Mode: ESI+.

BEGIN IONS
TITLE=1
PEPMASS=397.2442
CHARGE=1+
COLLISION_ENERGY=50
70.0650 100 C4H8N+
84.0806 12 C5H10N+
86.0969 23 C5H12N+
86.1023 5
98.0605 5 C5H8NO+
110.0713 9 C5H8N3+
116.0706 16 C5H10NO2+
213.1221 28
278.7831 4
END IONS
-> Likely formula C19H32N4O5 ([M+H]+, ion C19H33N4O5+). Likely class: Polypeptides. (p = 0.99). Eluted at 5.8 min.
Candidates for C19H32N4O5 [M+H]+, with the chance of each: CC(C)CC(N)C(=O)NC(C)C(=O)N1CCCC1C(=O)N1CCCC1C(=O)O (in silico), p=0.05; CC(C)CC(NC(=O)C(C)N)C(=O)N1CCCC1C(=O)N1CCCC1C(=O)O (in silico), p=0.04; CCC(C)C(NC(=O)C(C)N)C(=O)N1CCCC1C(=O)N1CCCC1C(=O)O (in silico), p=0.04; CCC(C)C(N)C(=O)NC(C)C(=O)N1CCCC1C(=O)N1CCCC1C(=O)O (in silico), p=0.03; something else, p=0.84

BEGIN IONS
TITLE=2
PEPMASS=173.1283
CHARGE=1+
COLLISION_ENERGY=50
41.0385 6 C3H5+
42.0339 9 C2H4N+
44.0494 9 C2H6N+
55.0542 43 C4H7+
56.0494 100 C3H6N+
58.0651 47 C3H8N+
69.0699 12 C5H9+
70.0652 19 C4H8N+
71.0728 25
72.0442 7 C3H6NO+
72.0807 71 C4H10N+
73.0396 18 C2H5N2O+
74.0599 30 C3H8NO+
82.0651 14 C5H8N+
84.0444 43 C4H6NO+
84.0808 15 C5H10N+
86.0965 7 C5H12N+
93.0700 12 C7H9+
95.0731 8
95.0854 7 C7H11+
101.0709 53 C4H9N2O+
108.0808 24 C7H10N+
110.0963 55 C7H12N+
112.0760 14 C6H10NO+
112.1122 17 C7H14N+
128.1070 90 C7H14NO+
129.1024 8 C6H13N2O+
173.1281 11 C8H17N2O2+ (precursor)
END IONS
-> Ion formula C8H17N2O2+; adduct and structure open. (p = 0.99). Eluted at 5.8 min.

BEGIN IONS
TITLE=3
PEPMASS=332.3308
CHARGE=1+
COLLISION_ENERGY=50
56.0494 5 C3H6N+
58.0650 13 C3H8N+
69.0697 10 C5H9+
72.0806 14 C4H10N+
74.0599 32
86.0963 100 C5H12N+
91.0541 35 C7H7+
118.0861 5
142.1222 8
173.1286 6
187.1440 11
201.1232 3
215.1387 4
219.1338 15
240.2683 9 C16H34N+
332.3310 14 C23H42N+ (precursor)
END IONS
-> Likely formula C23H42N ([M]+, ion C23H42N+). Likely class: Benzene and substituted derivatives. (p = 0.98). Eluted at 5.8 min.
Candidates for C23H42N [M]+, with the chance of each: benzyl-dodecyl-diethylazanium, CCCCCCCCCCCC[N+](CC)(CC)Cc1ccccc1, p=0.44; Benzyl-dimethyl-tetradecylammonium, CCCCCCCCCCCCCC[N+](C)(C)Cc1ccccc1, p=0.14; something else, p=0.42

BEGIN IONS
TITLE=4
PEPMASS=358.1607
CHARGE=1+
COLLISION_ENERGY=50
56.0496 10 C3H6N+
70.0650 100 C4H8N+
84.0444 30 C4H6NO+
85.0399 46 C3H5N2O+
86.0965 29 C5H12N+
96.0809 10 C6H10N+
102.0551 34 C4H8NO2+
108.9511 9
113.0344 22 C4H5N2O2+
113.1074 38 C6H13N2+
130.0503 15 C5H8NO3+
135.1416 9
141.1022 70 C7H13N2O+
148.0599 10 C5H10NO4+
169.0974 35 C8H13N2O2+
183.1479 14
211.1074 65 C10H15N2O3+
END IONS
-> Ion formula probably C15H24N3O7+. Likely class: Carboxylic acids and derivatives. (p = 0.73). Eluted at 5.8 min.

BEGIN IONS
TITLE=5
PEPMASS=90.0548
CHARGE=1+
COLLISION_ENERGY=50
44.0494 100 C2H6N+
72.0810 2
90.0547 5 C3H8NO2+ (precursor)
END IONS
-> Ion formula C3H8NO2+; adduct and structure open. Likely class: Carboxylic acids and derivatives. May be an in-source fragment. (p = 1.00). Eluted at 5.8 min.

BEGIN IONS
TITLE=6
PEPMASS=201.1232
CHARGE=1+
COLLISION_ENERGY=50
55.0542 13 C4H7+
56.0494 29 C3H6N+
58.0652 8 C3H8N+
69.0698 7 C5H9+
70.0653 7 C4H8N+
72.0807 100 C4H10N+
74.0599 68 C3H8NO+
84.0444 16 C4H6NO+
84.0808 3
86.0966 16 C5H12N+
96.0804 4
101.0708 22 C4H9N2O+
110.0968 11 C7H12N+
112.0756 7 C6H10NO+
128.1068 27 C7H14NO+
129.1024 6 C6H13N2O+
173.1283 27 C8H17N2O2+
END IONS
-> Ion formula C9H17N2O3+; adduct and structure open. (p = 1.00). Eluted at 5.8 min.
Candidates for C9H16N2O3 [M+H]+, with the chance of each: 3-[(1R)-1-hydroxyethyl]-6-propan-2-ylpiperazine-2,5-dione, CC(C)C1NC(=O)C(C(C)O)NC1=O, p=0.16; something else, p=0.84

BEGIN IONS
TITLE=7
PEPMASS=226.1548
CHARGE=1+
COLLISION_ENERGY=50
70.0650 50 C4H8N+
84.0444 3
84.0807 27 C5H10N+
98.0601 4
112.0757 5 C6H10NO+
125.0708 69 C6H9N2O+
153.0660 4
154.0733 15 C7H10N2O2+•
181.1337 10 C10H17N2O+
209.1283 100 C11H17N2O2+
226.1547 20 C11H20N3O2+ (precursor)
END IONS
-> Likely formula C11H19N3O2 ([M+H]+, ion C11H20N3O2+). Likely class: Carboxylic acids and derivatives. (p = 0.83). Eluted at 5.8 min.
Candidates for C11H19N3O2 [M+H]+, with the chance of each: NCCCCC1NC(=O)C2CCCN2C1=O, p=0.30; something else, p=0.70

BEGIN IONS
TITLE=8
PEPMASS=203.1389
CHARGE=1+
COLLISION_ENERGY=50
84.0811 5 C5H10N+
86.0963 100 C5H12N+
132.1016 26 C6H14NO2+
139.9412 4
END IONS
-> Likely formula C9H18N2O3 ([M+H]+, ion C9H19N2O3+). Likely class: Carboxylic acids and derivatives. (p = 0.98). Eluted at 5.8 min.
Candidates for C9H18N2O3 [M+H]+, with the chance of each: Ala-Leu, CC(C)CC(NC(=O)C(C)N)C(=O)O, p=0.27; Ala-Ile, CCC(C)C(NC(=O)C(C)N)C(=O)O, p=0.10; something else, p=0.63

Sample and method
MS platform: Thermo Orbitrap Exploris 240
Run type: pooled QC
Sample metadata: material: Bacterial cells
Study: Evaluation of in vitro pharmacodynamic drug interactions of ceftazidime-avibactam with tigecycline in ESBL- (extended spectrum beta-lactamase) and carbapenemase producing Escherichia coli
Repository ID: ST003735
